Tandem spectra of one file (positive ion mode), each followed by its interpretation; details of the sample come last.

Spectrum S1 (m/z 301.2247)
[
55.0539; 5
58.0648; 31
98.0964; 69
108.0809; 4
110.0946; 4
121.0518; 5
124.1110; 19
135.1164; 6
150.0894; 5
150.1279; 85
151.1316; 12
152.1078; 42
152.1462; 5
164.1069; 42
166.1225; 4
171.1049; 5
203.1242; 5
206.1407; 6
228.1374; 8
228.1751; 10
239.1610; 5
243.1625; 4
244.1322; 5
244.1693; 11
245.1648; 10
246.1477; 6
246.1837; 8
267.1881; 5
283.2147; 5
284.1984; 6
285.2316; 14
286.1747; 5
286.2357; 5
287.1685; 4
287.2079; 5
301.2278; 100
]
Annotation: Tentative composition C19H29N2O+. Retention 14.0 min.
Peaks: 55.0539 C4H7+; 58.0648 C3H8N+; 98.0964 C6H12N+; 108.0809 C7H10N+; 135.1164 C10H15+; 150.1279 C10H16N+; 152.1078 C9H14NO+; 164.1069 C10H14NO+; 166.1225 C10H16NO+; 228.1374 C15H18NO+ (C4H11N lost); 228.1751 C16H22N+ (C3H7NO lost); 244.1693 C16H22NO+ (C3H7N lost); 245.1648 C15H21N2O+ (C4H8 lost); 301.2278 C19H29N2O+ (precursor)

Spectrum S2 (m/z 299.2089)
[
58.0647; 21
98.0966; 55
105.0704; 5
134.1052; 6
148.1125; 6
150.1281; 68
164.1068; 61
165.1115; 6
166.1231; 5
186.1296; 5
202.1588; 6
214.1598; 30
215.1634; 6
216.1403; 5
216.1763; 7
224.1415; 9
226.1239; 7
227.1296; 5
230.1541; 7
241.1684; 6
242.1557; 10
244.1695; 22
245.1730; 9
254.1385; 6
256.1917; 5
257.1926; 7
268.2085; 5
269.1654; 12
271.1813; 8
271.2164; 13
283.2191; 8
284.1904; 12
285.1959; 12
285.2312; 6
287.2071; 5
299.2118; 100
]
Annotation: The ion is best explained as C19H27N2O+. Retention 15.0 min.
Peaks: 58.0647 C3H8N+; 98.0966 C6H12N+; 105.0704 C8H9+; 148.1125 C10H14N+; 150.1281 C10H16N+; 164.1068 C10H14NO+; 166.1231 C10H16NO+; 202.1588 C14H20N+ (C5H7NO lost); 214.1598 C15H20N+ (C4H7NO lost); 226.1239 C15H16NO+ (C4H11N lost); 230.1541 C15H20NO+ (C4H7N lost); 244.1695 C16H22NO+ (C3H5N lost); 269.1654 C17H21N2O+ (C2H6 lost); 271.1813 C17H23N2O+ (C2H4 lost); 271.2164 C18H27N2+ (CO lost); 285.1959 C18H25N2O+ (CH2 lost); 299.2118 C19H27N2O+ (precursor)

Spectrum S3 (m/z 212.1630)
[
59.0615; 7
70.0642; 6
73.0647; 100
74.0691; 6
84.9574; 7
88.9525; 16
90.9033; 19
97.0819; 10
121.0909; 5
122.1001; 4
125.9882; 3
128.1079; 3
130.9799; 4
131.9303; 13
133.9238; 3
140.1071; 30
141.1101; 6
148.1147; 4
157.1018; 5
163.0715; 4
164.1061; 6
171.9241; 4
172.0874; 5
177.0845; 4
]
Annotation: The ion is C12H22NO2+. Retention 13.8 min.
Peaks: 70.0642 C4H8N+; 73.0647 C4H9O+; 140.1071 C8H14NO+ (C4H8O lost); 164.1061 C10H14NO+ (C2H8O lost)

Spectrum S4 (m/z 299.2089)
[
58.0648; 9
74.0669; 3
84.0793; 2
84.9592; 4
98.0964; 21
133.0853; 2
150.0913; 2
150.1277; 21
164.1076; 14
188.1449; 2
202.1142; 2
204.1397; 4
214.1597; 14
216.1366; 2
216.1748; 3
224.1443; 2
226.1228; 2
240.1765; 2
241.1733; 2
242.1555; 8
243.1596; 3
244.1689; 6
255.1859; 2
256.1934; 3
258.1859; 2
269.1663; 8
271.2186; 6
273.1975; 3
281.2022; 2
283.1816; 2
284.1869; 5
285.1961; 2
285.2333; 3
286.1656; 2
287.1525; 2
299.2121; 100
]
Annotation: The ion is best explained as C19H27N2O+. Retention 14.2 min.
Peaks: 58.0648 C3H8N+; 98.0964 C6H12N+; 150.0913 C9H12NO+; 150.1277 C10H16N+; 164.1076 C10H14NO+; 214.1597 C15H20N+ (C4H7NO lost); 216.1748 C15H22N+ (C4H5NO lost); 224.1443 C16H18N+ (C3H9NO lost); 226.1228 C15H16NO+ (C4H11N lost); 244.1689 C16H22NO+ (C3H5N lost); 255.1859 C17H23N2+ (C2H4O lost); 256.1934 C17H24N2+•; 258.1859 C17H24NO+ (C2H3N lost); 269.1663 C17H21N2O+ (C2H6 lost); 273.1975 C17H25N2O+ (C2H2 lost); 281.2022 C19H25N2+ (H2O lost); 283.1816 C18H23N2O+ (CH4 lost); 285.1961 C18H25N2O+ (CH2 lost); 299.2121 C19H27N2O+ (precursor)

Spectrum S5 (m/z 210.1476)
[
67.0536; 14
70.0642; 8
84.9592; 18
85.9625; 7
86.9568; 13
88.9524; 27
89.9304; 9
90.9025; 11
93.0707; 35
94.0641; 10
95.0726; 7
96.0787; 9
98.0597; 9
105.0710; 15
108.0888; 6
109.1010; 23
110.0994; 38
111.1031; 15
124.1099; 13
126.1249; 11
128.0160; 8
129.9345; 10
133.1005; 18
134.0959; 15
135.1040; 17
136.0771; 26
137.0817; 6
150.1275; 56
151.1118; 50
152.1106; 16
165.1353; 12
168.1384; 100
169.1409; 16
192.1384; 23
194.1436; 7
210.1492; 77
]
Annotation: The ion is C12H20NO2+. Retention 14.5 min.
Peaks: 67.0536 C5H7+; 70.0642 C4H8N+; 93.0707 C7H9+; 98.0597 C5H8NO+; 109.1010 C8H13+; 133.1005 C10H13+ (C2H7NO2 lost); 134.0959 C9H12N+ (C3H8O2 lost); 135.1040 C9H13N+•; 150.1275 C10H16N+ (C2H4O2 lost); 151.1118 C10H15O+ (C2H5NO lost); 168.1384 C10H18NO+ (C2H2O lost); 192.1384 C12H18NO+ (H2O lost); 210.1492 C12H20NO2+ (precursor)

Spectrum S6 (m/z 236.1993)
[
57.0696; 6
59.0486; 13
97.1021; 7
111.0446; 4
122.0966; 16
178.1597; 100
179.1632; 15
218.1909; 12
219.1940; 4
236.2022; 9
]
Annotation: The ion is C15H26NO+. Retention 13.8 min.
Peaks: 57.0696 C4H9+; 59.0486 C3H7O+; 97.1021 C7H13+; 122.0966 C8H12N+; 178.1597 C12H20N+ (C3H6O lost); 218.1909 C15H24N+ (H2O lost); 236.2022 C15H26NO+ (precursor)

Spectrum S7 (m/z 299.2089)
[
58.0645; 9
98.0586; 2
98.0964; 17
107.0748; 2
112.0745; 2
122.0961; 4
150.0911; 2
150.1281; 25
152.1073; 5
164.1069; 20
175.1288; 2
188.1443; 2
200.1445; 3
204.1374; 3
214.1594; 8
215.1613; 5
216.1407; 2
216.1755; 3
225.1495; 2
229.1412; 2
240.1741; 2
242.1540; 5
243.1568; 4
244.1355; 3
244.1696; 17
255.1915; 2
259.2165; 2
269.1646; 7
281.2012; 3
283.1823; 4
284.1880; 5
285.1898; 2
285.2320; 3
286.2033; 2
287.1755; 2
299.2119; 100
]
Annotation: Precursor ion composition C19H27N2O+; no structure assigned. Retention 14.1 min.
Peaks: 58.0645 C3H8N+; 98.0964 C6H12N+; 122.0961 C8H12N+; 150.0911 C9H12NO+; 150.1281 C10H16N+; 152.1073 C9H14NO+; 164.1069 C10H14NO+; 188.1443 C13H18N+; 200.1445 C14H18N+ (C5H9NO lost); 204.1374 C13H18NO+ (C6H9N lost); 214.1594 C15H20N+ (C4H7NO lost); 216.1755 C15H22N+ (C4H5NO lost); 240.1741 C17H22N+ (C2H5NO lost); 242.1540 C16H20NO+ (C3H7N lost); 244.1696 C16H22NO+ (C3H5N lost); 269.1646 C17H21N2O+ (C2H6 lost); 281.2012 C19H25N2+ (H2O lost); 284.1880 C18H24N2O+•; 299.2119 C19H27N2O+ (precursor)

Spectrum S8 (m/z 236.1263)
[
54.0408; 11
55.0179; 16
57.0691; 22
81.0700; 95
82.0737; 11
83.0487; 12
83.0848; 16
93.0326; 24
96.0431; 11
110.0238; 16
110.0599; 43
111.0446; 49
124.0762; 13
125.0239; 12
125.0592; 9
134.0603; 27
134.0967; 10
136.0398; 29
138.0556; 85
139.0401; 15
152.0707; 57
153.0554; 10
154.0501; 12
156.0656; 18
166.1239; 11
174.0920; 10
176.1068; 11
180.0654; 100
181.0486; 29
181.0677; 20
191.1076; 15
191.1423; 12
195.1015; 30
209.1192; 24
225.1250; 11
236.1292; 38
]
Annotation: The ion is C13H18NO3+. Retention 14.7 min.
Peaks: 55.0179 C3H3O+; 57.0691 C4H9+; 81.0700 C6H9+; 83.0487 C5H7O+; 83.0848 C6H11+; 93.0326 C6H5O+; 110.0238 C5H4NO2+; 110.0599 C6H8NO+; 111.0446 C6H7O2+; 124.0762 C7H10NO+; 125.0239 C6H5O3+; 125.0592 C7H9O2+; 134.0603 C8H8NO+; 134.0967 C9H12N+; 136.0398 C7H6NO2+; 138.0556 C7H8NO2+ (C6H10O lost); 152.0707 C8H10NO2+ (C5H8O lost); 153.0554 C8H9O3+ (C5H9N lost); 154.0501 C7H8NO3+ (C6H10 lost); 156.0656 C7H10NO3+ (C6H8 lost); 174.0920 C11H12NO+ (C2H6O2 lost); 176.1068 C11H14NO+ (C2H4O2 lost); 180.0654 C9H10NO3+ (C4H8 lost); 191.1076 C12H15O2+ (CH3NO lost); 195.1015 C11H15O3+ (C2H3N lost); 236.1292 C13H18NO3+ (precursor)

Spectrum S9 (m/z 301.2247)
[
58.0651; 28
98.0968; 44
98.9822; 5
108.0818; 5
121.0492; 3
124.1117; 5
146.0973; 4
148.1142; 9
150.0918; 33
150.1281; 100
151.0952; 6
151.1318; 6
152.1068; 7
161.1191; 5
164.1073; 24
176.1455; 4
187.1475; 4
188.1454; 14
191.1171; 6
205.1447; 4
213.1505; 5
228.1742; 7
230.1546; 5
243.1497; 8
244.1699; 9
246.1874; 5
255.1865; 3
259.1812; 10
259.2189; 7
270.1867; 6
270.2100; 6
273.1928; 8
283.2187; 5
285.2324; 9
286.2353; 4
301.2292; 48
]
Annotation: Tentative composition C19H29N2O+. Retention 14.5 min.
Peaks: 58.0651 C3H8N+; 98.0968 C6H12N+; 108.0818 C7H10N+; 124.1117 C8H14N+; 146.0973 C10H12N+; 150.0918 C9H12NO+; 150.1281 C10H16N+; 152.1068 C9H14NO+; 164.1073 C10H14NO+; 187.1475 C14H19+; 191.1171 C11H15N2O+; 228.1742 C16H22N+ (C3H7NO lost); 230.1546 C15H20NO+ (C4H9N lost); 243.1497 C15H19N2O+ (C4H10 lost); 244.1699 C16H22NO+ (C3H7N lost); 259.1812 C16H23N2O+ (C3H6 lost); 270.1867 C18H24NO+ (CH5N lost); 301.2292 C19H29N2O+ (precursor)

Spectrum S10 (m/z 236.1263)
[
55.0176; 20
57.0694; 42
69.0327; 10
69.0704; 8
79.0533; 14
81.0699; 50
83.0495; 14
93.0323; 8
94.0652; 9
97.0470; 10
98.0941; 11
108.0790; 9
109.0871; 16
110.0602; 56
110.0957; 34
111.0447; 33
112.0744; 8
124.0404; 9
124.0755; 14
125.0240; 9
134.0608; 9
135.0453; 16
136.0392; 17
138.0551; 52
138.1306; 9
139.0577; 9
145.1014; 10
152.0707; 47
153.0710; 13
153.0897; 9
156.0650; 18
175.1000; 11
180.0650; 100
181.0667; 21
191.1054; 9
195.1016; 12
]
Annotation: C13H18NO3+; most likely C13H17NO3 as [M+H]+. No structure assigned. Retention 14.8 min.
Peaks: 55.0176 C3H3O+; 57.0694 C4H9+; 69.0327 C4H5O+; 69.0704 C5H9+; 79.0533 C6H7+; 81.0699 C6H9+; 83.0495 C5H7O+; 94.0652 C6H8N+; 110.0602 C6H8NO+; 110.0957 C7H12N+; 111.0447 C6H7O2+; 124.0755 C7H10NO+; 125.0240 C6H5O3+; 134.0608 C8H8NO+; 136.0392 C7H6NO2+; 138.0551 C7H8NO2+ (C6H10O lost); 145.1014 C11H13+ (C2H5NO3 lost); 152.0707 C8H10NO2+ (C5H8O lost); 156.0650 C7H10NO3+ (C6H8 lost); 175.1000 C11H13NO+•; 180.0650 C9H10NO3+ (C4H8 lost); 195.1016 C11H15O3+ (C2H3N lost)

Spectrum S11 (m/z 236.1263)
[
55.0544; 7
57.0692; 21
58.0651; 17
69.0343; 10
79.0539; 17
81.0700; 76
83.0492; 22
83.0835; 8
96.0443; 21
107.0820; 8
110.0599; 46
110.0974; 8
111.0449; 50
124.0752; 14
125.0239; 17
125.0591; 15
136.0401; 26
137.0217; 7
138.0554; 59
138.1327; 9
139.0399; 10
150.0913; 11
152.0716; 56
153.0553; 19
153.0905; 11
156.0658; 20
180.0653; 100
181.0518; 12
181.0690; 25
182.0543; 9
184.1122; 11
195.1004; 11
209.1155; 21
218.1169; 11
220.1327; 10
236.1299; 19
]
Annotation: C13H18NO3+; most likely C13H17NO3 as [M+H]+. No structure assigned. Retention 14.7 min.
Peaks: 55.0544 C4H7+; 57.0692 C4H9+; 58.0651 C3H8N+; 69.0343 C4H5O+; 79.0539 C6H7+; 81.0700 C6H9+; 83.0492 C5H7O+; 96.0443 C5H6NO+; 110.0599 C6H8NO+; 110.0974 C7H12N+; 111.0449 C6H7O2+; 124.0752 C7H10NO+; 125.0239 C6H5O3+; 125.0591 C7H9O2+; 136.0401 C7H6NO2+; 138.0554 C7H8NO2+ (C6H10O lost); 139.0399 C7H7O3+ (C6H11N lost); 150.0913 C9H12NO+ (C4H6O2 lost); 152.0716 C8H10NO2+ (C5H8O lost); 153.0553 C8H9O3+ (C5H9N lost); 153.0905 C9H13O2+ (C4H5NO lost); 156.0658 C7H10NO3+ (C6H8 lost); 180.0653 C9H10NO3+ (C4H8 lost); 218.1169 C13H16NO2+ (H2O lost); 236.1299 C13H18NO3+ (precursor)

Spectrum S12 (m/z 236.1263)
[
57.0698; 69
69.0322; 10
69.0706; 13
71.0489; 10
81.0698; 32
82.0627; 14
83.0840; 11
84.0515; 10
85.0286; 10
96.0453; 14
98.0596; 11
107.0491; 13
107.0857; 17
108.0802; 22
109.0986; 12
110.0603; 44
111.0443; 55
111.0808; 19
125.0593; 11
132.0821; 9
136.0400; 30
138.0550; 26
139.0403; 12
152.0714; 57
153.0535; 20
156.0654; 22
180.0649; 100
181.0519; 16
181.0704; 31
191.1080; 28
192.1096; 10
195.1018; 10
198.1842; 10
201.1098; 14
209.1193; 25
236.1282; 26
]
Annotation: C13H18NO3+; most likely C13H17NO3 as [M+H]+. No structure assigned. Retention 14.7 min.
Peaks: 57.0698 C4H9+; 69.0706 C5H9+; 71.0489 C4H7O+; 81.0698 C6H9+; 85.0286 C4H5O2+; 96.0453 C5H6NO+; 98.0596 C5H8NO+; 107.0491 C7H7O+; 107.0857 C8H11+; 108.0802 C7H10N+; 110.0603 C6H8NO+; 111.0443 C6H7O2+; 111.0808 C7H11O+; 125.0593 C7H9O2+; 136.0400 C7H6NO2+; 138.0550 C7H8NO2+ (C6H10O lost); 152.0714 C8H10NO2+ (C5H8O lost); 156.0654 C7H10NO3+ (C6H8 lost); 180.0649 C9H10NO3+ (C4H8 lost); 195.1018 C11H15O3+ (C2H3N lost); 236.1282 C13H18NO3+ (precursor)

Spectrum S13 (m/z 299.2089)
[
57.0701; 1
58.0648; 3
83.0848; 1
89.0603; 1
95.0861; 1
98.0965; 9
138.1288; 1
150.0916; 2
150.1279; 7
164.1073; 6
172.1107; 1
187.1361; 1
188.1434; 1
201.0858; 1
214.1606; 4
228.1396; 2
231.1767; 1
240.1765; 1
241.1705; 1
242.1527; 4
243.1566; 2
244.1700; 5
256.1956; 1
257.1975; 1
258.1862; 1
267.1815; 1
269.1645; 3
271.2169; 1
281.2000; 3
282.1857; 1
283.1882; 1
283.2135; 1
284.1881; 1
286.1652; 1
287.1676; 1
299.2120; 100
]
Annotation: Level 4: C19H27N2O+. Retention 14.1 min.
Peaks: 57.0701 C4H9+; 58.0648 C3H8N+; 83.0848 C6H11+; 95.0861 C7H11+; 98.0965 C6H12N+; 138.1288 C9H16N+; 150.0916 C9H12NO+; 150.1279 C10H16N+; 164.1073 C10H14NO+; 188.1434 C13H18N+; 228.1396 C15H18NO+ (C4H9N lost); 241.1705 C16H21N2+ (C3H6O lost); 244.1700 C16H22NO+ (C3H5N lost); 258.1862 C17H24NO+ (C2H3N lost); 269.1645 C17H21N2O+ (C2H6 lost); 271.2169 C18H27N2+ (CO lost); 281.2000 C19H25N2+ (H2O lost); 282.1857 C19H24NO+ (NH3 lost); 284.1881 C18H24N2O+•; 299.2120 C19H27N2O+ (precursor)

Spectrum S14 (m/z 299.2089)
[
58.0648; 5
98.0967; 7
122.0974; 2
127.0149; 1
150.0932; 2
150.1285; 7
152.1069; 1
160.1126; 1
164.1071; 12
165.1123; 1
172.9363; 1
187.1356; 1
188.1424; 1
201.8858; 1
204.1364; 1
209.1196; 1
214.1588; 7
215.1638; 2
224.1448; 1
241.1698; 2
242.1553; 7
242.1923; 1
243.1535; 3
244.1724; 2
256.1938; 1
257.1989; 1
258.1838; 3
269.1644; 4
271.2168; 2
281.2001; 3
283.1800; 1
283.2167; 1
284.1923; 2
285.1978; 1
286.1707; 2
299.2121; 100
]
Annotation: Precursor ion composition C19H27N2O+; no structure assigned. Retention 14.2 min.
Peaks: 58.0648 C3H8N+; 98.0967 C6H12N+; 122.0974 C8H12N+; 150.1285 C10H16N+; 152.1069 C9H14NO+; 160.1126 C11H14N+; 164.1071 C10H14NO+; 214.1588 C15H20N+ (C4H7NO lost); 241.1698 C16H21N2+ (C3H6O lost); 242.1553 C16H20NO+ (C3H7N lost); 269.1644 C17H21N2O+ (C2H6 lost); 271.2168 C18H27N2+ (CO lost); 281.2001 C19H25N2+ (H2O lost); 283.1800 C18H23N2O+ (CH4 lost); 285.1978 C18H25N2O+ (CH2 lost); 299.2121 C19H27N2O+ (precursor)

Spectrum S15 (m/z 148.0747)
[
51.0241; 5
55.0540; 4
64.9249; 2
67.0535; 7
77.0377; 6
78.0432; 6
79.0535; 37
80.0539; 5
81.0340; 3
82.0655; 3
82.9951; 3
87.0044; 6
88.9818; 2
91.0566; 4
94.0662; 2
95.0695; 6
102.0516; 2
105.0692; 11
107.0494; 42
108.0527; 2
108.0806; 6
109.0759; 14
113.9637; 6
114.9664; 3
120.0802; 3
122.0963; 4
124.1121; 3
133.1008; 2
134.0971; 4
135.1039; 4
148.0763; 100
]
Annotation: The ion is C9H10NO+. Retention 15.1 min.
Peaks: 55.0540 C4H7+ (C5H3NO lost); 67.0535 C5H7+ (C4H3NO lost); 77.0377 C6H5+ (C3H5NO lost); 79.0535 C6H7+ (C3H3NO lost); 81.0340 C5H5O+ (C4H5N lost); 82.0655 C5H8N+ (C4H2O lost); 105.0692 C8H9+ (HNCO lost); 107.0494 C7H7O+ (C2H3N lost); 120.0802 C8H10N+ (CO lost); 148.0763 C9H10NO+ (precursor)

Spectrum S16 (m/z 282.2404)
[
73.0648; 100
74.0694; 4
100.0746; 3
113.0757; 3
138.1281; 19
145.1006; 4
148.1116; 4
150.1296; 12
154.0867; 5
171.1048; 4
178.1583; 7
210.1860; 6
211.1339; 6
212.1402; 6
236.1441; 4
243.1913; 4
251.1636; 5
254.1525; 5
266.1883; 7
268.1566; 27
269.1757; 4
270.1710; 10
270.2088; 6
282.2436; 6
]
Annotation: The ion is C17H32NO2+. Retention 14.4 min.
Peaks: 73.0648 C4H9O+; 138.1281 C9H16N+; 145.1006 C11H13+; 154.0867 C8H12NO2+; 178.1583 C12H20N+; 210.1860 C13H24NO+ (C4H8O lost); 282.2436 C17H32NO2+ (precursor)

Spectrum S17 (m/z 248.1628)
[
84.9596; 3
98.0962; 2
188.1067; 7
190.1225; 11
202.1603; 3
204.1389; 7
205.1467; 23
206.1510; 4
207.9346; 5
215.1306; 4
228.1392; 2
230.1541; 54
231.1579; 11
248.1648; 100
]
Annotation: C15H22NO2+; most likely C15H21NO2 as [M+H]+. No structure assigned. Retention 15.1 min.
Peaks: 188.1067 C12H14NO+ (C3H8O lost); 190.1225 C12H16NO+ (C3H6O lost); 204.1389 C13H18NO+ (C2H4O lost); 205.1467 C13H19NO+•; 230.1541 C15H20NO+ (H2O lost); 248.1648 C15H22NO2+ (precursor)

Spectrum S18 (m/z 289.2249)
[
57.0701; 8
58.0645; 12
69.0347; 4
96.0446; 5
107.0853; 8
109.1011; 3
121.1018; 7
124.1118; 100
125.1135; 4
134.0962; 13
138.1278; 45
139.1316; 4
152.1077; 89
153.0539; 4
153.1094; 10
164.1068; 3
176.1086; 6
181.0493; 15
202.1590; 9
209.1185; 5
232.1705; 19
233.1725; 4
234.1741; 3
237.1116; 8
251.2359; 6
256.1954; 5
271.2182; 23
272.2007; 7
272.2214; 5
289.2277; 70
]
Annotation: C18H29N2O+; most likely C18H28N2O as [M+H]+. No structure assigned. Retention 15.1 min.
Peaks: 57.0701 C4H9+; 58.0645 C3H8N+; 96.0446 C5H6NO+; 107.0853 C8H11+; 121.1018 C9H13+; 124.1118 C8H14N+; 134.0962 C9H12N+; 138.1278 C9H16N+; 152.1077 C9H14NO+; 202.1590 C14H20N+ (C4H9NO lost); 232.1705 C15H22NO+ (C3H7N lost); 271.2182 C18H27N2+ (H2O lost); 272.2007 C18H26NO+ (NH3 lost); 289.2277 C18H29N2O+ (precursor)

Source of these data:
Sample origin: Streptomyces sp.
Material: mycelium
Strain: CBMAI 2043
Dataset: Endophytic Streptomyces sp. CBMAI 2043
Accession: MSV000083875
